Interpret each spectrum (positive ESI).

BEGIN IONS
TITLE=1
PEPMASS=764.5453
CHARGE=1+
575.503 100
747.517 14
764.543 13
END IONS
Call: Main product ions: 747.517 C40H76O10P+, 575.503 C37H67O4+. Best ion formula, uncertain: C40H79NO10P+. RT = 323 s

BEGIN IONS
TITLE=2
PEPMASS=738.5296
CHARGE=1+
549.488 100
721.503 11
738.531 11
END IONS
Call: Ion C38H77NO10P+, likely [M+NH4]+ of C38H73O10P; structure open. RT = 313 s

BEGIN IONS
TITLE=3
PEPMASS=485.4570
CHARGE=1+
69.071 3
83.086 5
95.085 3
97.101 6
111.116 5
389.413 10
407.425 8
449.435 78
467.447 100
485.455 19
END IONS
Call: Main product ions: 467.447 C30H59O3+, 449.435 C30H57O2+. Ion formula C30H61O4+; adduct and structure open. Class: Fatty Acyls. RT = 319 s

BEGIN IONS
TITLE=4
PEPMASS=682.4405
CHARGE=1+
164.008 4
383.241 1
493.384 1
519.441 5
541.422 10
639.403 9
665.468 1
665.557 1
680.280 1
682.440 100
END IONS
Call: Assigned ions: 639.403 C33H61NaO8P+, 164.008 C2H8NNaO4P+. Lipid PE 30:2 (C35H66NO8P, [M+Na]+); chains and positions are not fixed. RT = 305 s

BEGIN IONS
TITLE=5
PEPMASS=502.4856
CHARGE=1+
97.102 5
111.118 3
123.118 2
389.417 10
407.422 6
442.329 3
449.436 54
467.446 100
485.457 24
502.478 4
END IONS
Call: Main product ions: 485.457 C30H61O4+, 467.446 C30H59O3+, 449.436 C30H57O2+, 407.422 C28H55O+. Ion C30H64NO4+, likely [M+NH4]+ of C30H60O4; structure open. RT = 322 s

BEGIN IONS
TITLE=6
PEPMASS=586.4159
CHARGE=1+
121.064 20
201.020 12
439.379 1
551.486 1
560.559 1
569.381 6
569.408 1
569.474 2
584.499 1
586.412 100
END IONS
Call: Assigned ions: 439.379 C27H51O4+, 201.020 C8H9O4S+, 121.064 C8H9O+. Ion C32H60NO6S+, likely [M+NH4]+ of C32H56O6S; structure open. Class: Organic sulfuric acids and derivatives. RT = 312 s.
Chance of each structure for C32H56O6S [M+NH4]+: 0.21 CCCCCCCCCCCCCCCCCCCCCCCC(=O)OCCc1ccc(OS(=O)(=O)O)cc1 (in silico); 0.79 none of these

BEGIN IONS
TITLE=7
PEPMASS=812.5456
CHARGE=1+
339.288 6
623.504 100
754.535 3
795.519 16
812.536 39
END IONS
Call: Main product ions: 795.519 C44H76O10P+, 339.288 C21H39O3+. Level 3: PG 38:6 | C44H75O10P | [M+NH4]+. RT = 307 s

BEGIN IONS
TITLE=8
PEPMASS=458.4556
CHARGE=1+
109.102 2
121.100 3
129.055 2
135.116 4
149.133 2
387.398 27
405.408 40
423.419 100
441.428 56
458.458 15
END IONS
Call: Fragments: 441.428 C28H57O3+, 423.419 C28H55O2+, 405.408 C28H53O+, 387.398 C28H51+. Ion C28H60NO3+, likely [M+NH4]+ of C28H56O3; structure open. RT = 311 s

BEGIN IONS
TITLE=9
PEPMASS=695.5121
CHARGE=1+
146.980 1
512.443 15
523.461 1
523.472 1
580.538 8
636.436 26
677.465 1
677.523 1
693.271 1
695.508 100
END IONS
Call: Lipid SM 32:2;O2 (C37H73N2O6P, [M+Na]+); chains and positions are not fixed. RT = 303 s

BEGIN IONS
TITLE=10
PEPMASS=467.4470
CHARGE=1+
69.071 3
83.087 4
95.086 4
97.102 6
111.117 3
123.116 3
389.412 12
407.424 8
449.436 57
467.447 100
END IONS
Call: Fragment formulas: 449.436 C30H57O2+, 407.424 C28H55O+, 389.412 C28H53+, 97.102 C7H13+. Ion formula C30H59O3+; adduct and structure open. Class: Fatty Acyls. Co-elutes with scan 5, which gives this ion as a fragment: possibly formed in the source. RT = 319 s

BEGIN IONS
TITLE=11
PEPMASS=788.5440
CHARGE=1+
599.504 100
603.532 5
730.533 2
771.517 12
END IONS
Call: Peaks explained: 771.517 C42H76O10P+, 599.504 C39H67O4+. Lipid: PG 36:4 (C42H75O10P, [M+NH4]+). RT = 307 s

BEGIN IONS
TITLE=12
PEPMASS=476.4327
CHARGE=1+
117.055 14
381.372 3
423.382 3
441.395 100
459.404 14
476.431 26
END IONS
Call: Main product ions: 459.404 C27H55O5+, 441.395 C27H53O4+, 117.055 C5H9O3+. Ion C27H58NO5+, likely [M+NH4]+ of C27H54O5; structure open. RT = 322 s

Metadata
Organism: Aedes albopictus
Study design: Aedes albopictus were reared under short-day (diapause-inducing) or long-day (diapause-averting) photoperiod. Eggs were snap-frozen 11 days after oviposition. The study compares metabolomic and lipidomic profiles of diapausing and non-diapausing eggs.
Time: 11 days post-oviposition
Treatment: long day photoperiod (16h light:8h dark), non-diapause
Method: QTOF positive mode
Material: eggs
Data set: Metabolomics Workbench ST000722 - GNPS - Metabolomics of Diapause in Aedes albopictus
